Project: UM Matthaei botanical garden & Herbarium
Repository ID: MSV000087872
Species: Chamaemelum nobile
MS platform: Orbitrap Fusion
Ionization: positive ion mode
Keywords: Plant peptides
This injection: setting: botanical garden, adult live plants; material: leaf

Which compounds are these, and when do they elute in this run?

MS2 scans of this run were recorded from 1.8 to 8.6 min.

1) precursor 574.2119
* mass=69.034, int=52, label=C4H5O+
* mass=85.029, int=534, label=C4H5O2+
* mass=87.008, int=110, label=C3H3O3+
* mass=97.029, int=234, label=C5H5O2+
* mass=99.044, int=50, label=C5H7O2+
* mass=105.018, int=903, label=C3H5O4+
* mass=109.029, int=267, label=C6H5O2+
* mass=127.039, int=999, label=C6H7O3+
* mass=129.070, int=38
* mass=145.049, int=547, label=C6H9O4+
* mass=159.029, int=125, label=C6H7O5+
* mass=189.038, int=42
* mass=211.061, int=34
* mass=213.038, int=113, label=C9H9O6+
* mass=231.049, int=409, label=C9H11O7+
* mass=249.060, int=160, label=C9H13O8+
* mass=253.070, int=65, label=C12H13O6+
* mass=271.082, int=36
C25H36NO14+; most likely C25H32O14 as [M+NH4]+. No structure assigned. Retention 5.2 min.

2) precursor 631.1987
* mass=383.143, int=84
* mass=527.190, int=31
* mass=545.199, int=192, label=C26H34NaO11+ (loss of C3H2O3)
* mass=557.197, int=36, label=C27H34NaO11+ (loss of C2H2O3)
* mass=569.197, int=41, label=C28H34NaO11+ (loss of CH2O3)
* mass=587.209, int=791, label=C28H36NaO12+ (loss of CO2)
* mass=601.190, int=38, label=C28H34NaO13+ (loss of CH2O)
* mass=631.199, int=999, label=precursor
C29H36NaO14+; most likely C29H36O14 as [M+Na]+. No structure assigned. Retention 5.0 min.

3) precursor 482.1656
* mass=81.034, int=35
* mass=85.029, int=70, label=C4H5O2+
* mass=127.039, int=101, label=C6H7O3+
* mass=128.062, int=56
* mass=143.049, int=61, label=C10H7O+
* mass=143.085, int=34
* mass=145.049, int=39
* mass=145.065, int=36
* mass=157.064, int=136, label=C11H9O+
* mass=171.080, int=66, label=C12H11O+
* mass=199.075, int=999, label=C13H11O2+
* mass=201.091, int=69, label=C13H13O2+
* mass=217.085, int=198, label=C13H13O3+
* mass=241.085, int=34
* mass=259.096, int=112, label=C15H15O4+
* mass=335.313, int=53
* mass=335.351, int=64
* mass=335.409, int=36
C22H28NO11+; most likely C22H24O11 as [M+NH4]+. No structure assigned. Retention 5.5 min.

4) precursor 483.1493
* mass=69.034, int=144, label=C4H5O+
* mass=71.050, int=280, label=C4H7O+
* mass=81.034, int=203, label=C5H5O+
* mass=85.029, int=397, label=C4H5O2+
* mass=97.029, int=204, label=C5H5O2+
* mass=105.018, int=140, label=C3H5O4+
* mass=109.028, int=264, label=C6H5O2+
* mass=123.044, int=247, label=C7H7O2+
* mass=127.039, int=539, label=C6H7O3+
* mass=137.060, int=164, label=C8H9O2+
* mass=145.049, int=145, label=C6H9O4+
* mass=151.075, int=165, label=C9H11O2+
* mass=159.028, int=131, label=C6H7O5+
* mass=161.059, int=131, label=C10H9O2+
* mass=189.091, int=346, label=C12H13O2+
* mass=207.101, int=140, label=C12H15O3+
* mass=217.086, int=999, label=C13H13O3+
* mass=235.096, int=599, label=C13H15O4+
Composition C22H27O12+; not identified further. Retention 5.1 min.

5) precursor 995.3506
* mass=99.061, int=17
* mass=152.996, int=20
* mass=175.036, int=134, label=C8H8NaO3+
* mass=205.047, int=25, label=C9H10NaO4+
* mass=219.063, int=20, label=C10H12NaO4+
* mass=351.104, int=28, label=C15H20NaO8+
* mass=365.122, int=27
* mass=404.678, int=19
* mass=445.336, int=18
* mass=450.791, int=23
* mass=453.152, int=30, label=C23H26NaO8+
* mass=591.204, int=23, label=C27H36NaO13+
* mass=797.262, int=22
* mass=798.272, int=74
* mass=833.297, int=139, label=C42H50NaO16+
* mass=878.582, int=21
* mass=947.325, int=24
* mass=995.349, int=999, label=precursor
C48H60NaO21+; most likely C48H60O21 as [M+Na]+. No structure assigned. Likely class: Lignan glycosides. Retention 5.1 min.
Candidates for C48H60O21 [M+Na]+, with the chance of each: 0.08 COc1cc(C(O)C(CO)Oc2c(OC)cc(C3OCC4C(c5cc(OC)c(OC(CO)C(O)c6ccc(OC7OC(CO)C(O)C(O)C7O)c(OC)c6)c(OC)c5)OCC34)cc2OC)ccc1O (in silico) | 0.06 COc1cc(C(O)C(CO)Oc2c(OC)cc(C3CC4OC(c5cc(OC)c(OC(CO)C(O)c6ccc(OC7OC(CO)C(O)C(O)C7O)c(OC)c6)c(OC)c5)CC4O3)cc2OC)ccc1O (in silico) | 0.86 other

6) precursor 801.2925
* mass=205.048, int=111, label=C9H10NaO4+
* mass=335.253, int=76
* mass=335.287, int=90
* mass=348.956, int=68
* mass=371.406, int=65
* mass=381.114, int=101, label=C25H17O4+
* mass=395.129, int=113, label=C26H19O4+
* mass=412.147, int=116, label=C30H20O2+•
* mass=520.992, int=75
* mass=538.262, int=67
* mass=639.239, int=745, label=C32H40NaO12+
* mass=648.903, int=66
* mass=666.140, int=73
* mass=746.209, int=87
* mass=801.294, int=999, label=precursor
C38H50NaO17+; most likely C38H50O17 as [M+Na]+. No structure assigned. Likely class: 2-arylbenzofuran flavonoids. Retention 4.8 min.
Candidates for C38H50O17 [M+Na]+, with the chance of each: 0.14 COc1cc(C2Oc3c(OC)cc(CCCO)cc3C2CO)cc(OC)c1OC(CO)C(O)c1cc(OC)c(OC2OC(CO)C(O)C(O)C2O)c(OC)c1 (in silico) | 0.86 other

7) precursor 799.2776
* mass=70.037, int=50
* mass=85.872, int=44
* mass=159.805, int=41
* mass=164.919, int=42
* mass=205.047, int=103, label=C9H10NaO4+
* mass=236.283, int=45
* mass=249.073, int=72, label=C11H14NaO5+
* mass=381.116, int=137, label=C16H22NaO9+
* mass=395.130, int=191, label=C26H19O4+
* mass=410.133, int=189, label=C21H23NaO7+•
* mass=637.225, int=370, label=C32H38NaO12+
* mass=747.302, int=81
* mass=764.486, int=50
* mass=799.277, int=999, label=precursor
C38H48NaO17+; most likely C38H48O17 as [M+Na]+. No structure assigned. Retention 5.1 min.
Candidates for C38H48O17 [M+Na]+, with the chance of each: 0.06 COc1cc(C2Oc3c(OC)cc(C=CCO)cc3C2CO)cc(OC)c1OC(CO)C(O)c1cc(OC)c(OC2OC(CO)C(O)C(O)C2O)c(OC)c1 (in silico) | 0.05 COc1cc(C2OCC3C(c4cc(OC)c(OC(CO)C(O)c5cc(OC)c(OC6OC(CO)C(O)C(O)C6O)c(OC)c5)c(OC)c4)OCC23)ccc1O (in silico) | 0.89 other

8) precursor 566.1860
* mass=161.059, int=75, label=C10H9O2+
* mass=191.070, int=41, label=C11H11O3+
* mass=192.078, int=157, label=C11H12O3+•
* mass=209.081, int=34
* mass=210.089, int=39
* mass=233.044, int=37
* mass=337.070, int=682
* mass=357.096, int=64, label=C19H17O7+
* mass=369.096, int=184, label=C20H17O7+
* mass=387.106, int=999, label=C20H19O8+
C26H32NO13+; most likely C26H28O13 as [M+NH4]+. No structure assigned. Retention 4.9 min.

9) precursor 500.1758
* mass=67.018, int=148, label=C4H3O+
* mass=85.029, int=141, label=C4H5O2+
* mass=97.029, int=62, label=C5H5O2+
* mass=101.060, int=62, label=C5H9O2+
* mass=105.018, int=105, label=C3H5O4+
* mass=109.028, int=86, label=C6H5O2+
* mass=127.039, int=189, label=C6H7O3+
* mass=145.049, int=126, label=C6H9O4+
* mass=147.044, int=75, label=C9H7O2+
* mass=147.080, int=66, label=C10H11O+
* mass=159.028, int=72, label=C6H7O5+
* mass=174.067, int=61
* mass=175.075, int=63, label=C11H11O2+
* mass=189.054, int=94, label=C11H9O3+
* mass=189.091, int=290, label=C12H13O2+
* mass=199.076, int=72, label=C13H11O2+
* mass=217.086, int=999, label=C13H13O3+
* mass=235.096, int=95, label=C13H15O4+
C22H30NO12+; most likely C22H26O12 as [M+NH4]+. No structure assigned. Retention 5.1 min.

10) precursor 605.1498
* mass=85.029, int=59, label=C4H5O2+
* mass=97.029, int=45, label=C5H5O2+
* mass=109.029, int=41, label=C6H5O2+
* mass=127.039, int=108, label=C6H7O3+
* mass=131.049, int=35
* mass=149.060, int=50, label=C9H9O2+
* mass=150.067, int=77
* mass=159.028, int=36
* mass=161.060, int=58, label=C10H9O2+
* mass=162.067, int=259, label=C10H10O2+•
* mass=163.075, int=63, label=C10H11O2+
* mass=179.033, int=76, label=C9H7O4+
* mass=233.044, int=37
* mass=287.056, int=70, label=C15H11O6+
* mass=307.059, int=504, label=C18H11O5+
* mass=327.086, int=281, label=C18H15O6+
* mass=339.086, int=154, label=C19H15O6+
* mass=357.096, int=999, label=C19H17O7+
C28H29O15+; most likely C28H28O15 as [M+H]+. No structure assigned. Likely class: Coumarinolignans. Retention 5.1 min.

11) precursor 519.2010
* mass=137.059, int=999, label=C8H9O2+
* mass=161.059, int=146, label=C10H9O2+
* mass=175.075, int=120, label=C11H11O2+
* mass=295.095, int=108
* mass=307.097, int=121, label=C19H15O4+
* mass=309.111, int=104, label=C19H17O4+
* mass=321.111, int=224, label=C20H17O4+
* mass=335.126, int=226, label=C21H19O4+
* mass=339.121, int=111
* mass=347.127, int=290, label=C22H19O4+
* mass=365.137, int=346, label=C22H21O5+
* mass=377.136, int=116
* mass=395.148, int=209, label=C23H23O6+
* mass=430.141, int=116, label=C26H22O6+•
* mass=448.151, int=953, label=C26H24O7+•
* mass=461.160, int=98, label=C27H25O7+ (loss of C3H6O)
* mass=501.190, int=254, label=C30H29O7+ (loss of H2O)
* mass=519.200, int=218, label=precursor
Composition C30H31O8+; not identified further. Retention 4.8 min.

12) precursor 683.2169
* mass=68.059, int=40
* mass=114.875, int=43
* mass=127.039, int=132, label=C6H7O3+
* mass=167.070, int=443, label=C9H11O3+
* mass=181.049, int=314, label=C9H9O4+
* mass=187.075, int=77, label=C12H11O2+
* mass=219.100, int=51
* mass=233.080, int=688, label=C13H13O4+
* mass=263.091, int=365, label=C14H15O5+
* mass=335.222, int=49, label=C20H31O4+
* mass=335.258, int=102
* mass=367.115, int=58
* mass=387.142, int=159, label=C21H23O7+
* mass=399.144, int=195, label=C22H23O7+
* mass=417.154, int=999, label=C22H25O8+
C31H39O17+; most likely C31H38O17 as [M+H]+. No structure assigned. Likely class: Lignan glycosides. Retention 4.6 min.

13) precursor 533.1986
* mass=85.029, int=9, label=C4H5O2+
* mass=131.037, int=8
* mass=177.054, int=12, label=C10H9O3+
* mass=205.047, int=169, label=C9H10NaO4+
* mass=210.124, int=8
* mass=232.070, int=98, label=C11H13NaO4+•
* mass=249.073, int=26, label=C11H14NaO5+
* mass=293.099, int=233, label=C13H18NaO6+
* mass=293.132, int=14
* mass=305.098, int=16
* mass=307.115, int=182, label=C14H20NaO6+
* mass=323.108, int=36
* mass=339.121, int=15, label=C18H20NaO5+
* mass=353.138, int=12, label=C19H22NaO5+
* mass=371.150, int=40, label=C21H23O6+
* mass=458.152, int=31
* mass=503.183, int=11
* mass=533.198, int=999, label=precursor
C25H34NaO11+; most likely C25H34O11 as [M+Na]+. No structure assigned. Retention 4.7 min.
Candidates for C25H34O11 [M+Na]+, with the chance of each: 0.14 COc1cc(C(O)C(CO)Oc2c(OC)cc(C=CCO)cc2OC)cc(OC)c1OC(CO)CO (in silico) | 0.86 other

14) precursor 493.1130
* mass=161.041, int=56, label=C7H7F2O2+
* mass=203.052, int=30
* mass=227.052, int=36
* mass=243.047, int=59
* mass=245.063, int=132
* mass=287.037, int=490
* mass=289.052, int=999
* mass=407.113, int=34
* mass=449.125, int=163, label=C17H16F3N10S+ (loss of CO2)
* mass=475.101, int=48, label=C18H14F3N10OS+ (loss of H2O)
* mass=493.113, int=636, label=precursor
Precursor ion composition C18H16F3N10O2S+; no structure assigned. Retention 5.4 min.

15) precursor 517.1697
* mass=137.059, int=128, label=C8H9O2+
* mass=201.054, int=190, label=C12H9O3+
* mass=305.080, int=178, label=C19H13O4+
* mass=307.095, int=30
* mass=319.095, int=31
* mass=325.106, int=187, label=C19H17O5+
* mass=337.106, int=999, label=C20H17O5+
* mass=355.116, int=375
* mass=517.175, int=52, label=precursor
Composition C26H29O11+; not identified further. Likely class: 2-arylbenzofuran flavonoids. Retention 4.8 min.

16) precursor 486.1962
* mass=69.034, int=106, label=C4H5O+
* mass=85.029, int=610, label=C4H5O2+
* mass=87.008, int=182, label=C3H3O3+
* mass=97.029, int=351, label=C5H5O2+
* mass=99.044, int=178, label=C5H7O2+
* mass=105.018, int=854, label=C3H5O4+
* mass=109.028, int=272, label=C6H5O2+
* mass=127.039, int=999, label=C6H7O3+
* mass=129.070, int=128, label=C10H9+
* mass=140.068, int=99
* mass=142.078, int=176, label=C11H10+•
* mass=145.049, int=455, label=C6H9O4+
* mass=157.100, int=81
* mass=159.028, int=164, label=C6H7O5+
* mass=185.096, int=243, label=C13H13O+
* mass=203.106, int=227, label=C13H15O2+
* mass=231.050, int=315, label=C9H11O7+
* mass=415.137, int=139, label=C22H23O8+ (loss of H9NO3)
C22H32NO11+; most likely C22H28O11 as [M+NH4]+. No structure assigned. Retention 5.0 min.

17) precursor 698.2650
* mass=85.029, int=105, label=C4H5O2+
* mass=109.029, int=130, label=C6H5O2+
* mass=127.039, int=163, label=C6H7O3+
* mass=145.049, int=87, label=C6H9O4+
* mass=167.070, int=122, label=C9H11O3+
* mass=181.085, int=227, label=C10H13O3+
* mass=205.086, int=491, label=C12H13O3+
* mass=219.101, int=999, label=C13H15O3+
* mass=231.101, int=182, label=C14H15O3+
* mass=235.096, int=117, label=C13H15O4+
* mass=249.111, int=240, label=C14H17O4+
* mass=261.112, int=90, label=C15H17O4+
* mass=265.106, int=79
* mass=279.122, int=357, label=C15H19O5+
* mass=344.125, int=179, label=C19H20O6+•
* mass=345.132, int=76
* mass=397.164, int=229, label=C23H25O6+
* mass=415.175, int=209, label=C23H27O7+
C32H44NO16+; most likely C32H40O16 as [M+NH4]+. No structure assigned. Likely class: Lignan glycosides. Retention 5.5 min.

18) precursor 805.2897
* mass=167.070, int=555, label=C9H11O3+
* mass=173.060, int=102, label=C11H9O2+
* mass=177.054, int=59, label=C10H9O3+
* mass=181.049, int=573, label=C9H9O4+
* mass=205.086, int=75, label=C12H13O3+
* mass=209.080, int=105, label=C11H13O4+
* mass=233.080, int=201, label=C13H13O4+
* mass=234.088, int=88
* mass=235.096, int=226, label=C13H15O4+
* mass=357.133, int=272, label=C20H21O6+
* mass=385.127, int=999, label=C21H21O7+
* mass=387.141, int=180
* mass=397.126, int=77, label=C22H21O7+
* mass=415.135, int=129, label=C29H19O3+
* mass=416.144, int=85
* mass=417.153, int=213, label=C22H25O8+
* mass=643.238, int=570, label=C33H39O13+
* mass=805.278, int=73
Composition C39H49O18+; not identified further. Likely class: Lignan glycosides. Retention 4.7 min.

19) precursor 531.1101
* mass=185.042, int=21, label=C6H10NaO5+
* mass=191.031, int=20, label=C8H8NaO4+
* mass=192.038, int=40, label=C8H9NaO4+•
* mass=193.047, int=89, label=C8H10NaO4+
* mass=198.999, int=13
* mass=200.008, int=72, label=C9H5NaO4+•
* mass=201.015, int=202, label=C9H6NaO4+
* mass=334.143, int=16
* mass=337.031, int=48, label=C16H10NaO7+
* mass=352.154, int=16
* mass=355.099, int=119
* mass=363.068, int=72, label=C15H16NaO9+
* mass=369.057, int=402, label=C17H14NaO8+
* mass=387.069, int=26, label=C17H16NaO9+
* mass=514.205, int=45
* mass=531.110, int=999, label=precursor
C23H24NaO13+; most likely C23H24O13 as [M+Na]+. No structure assigned. Retention 4.6 min.
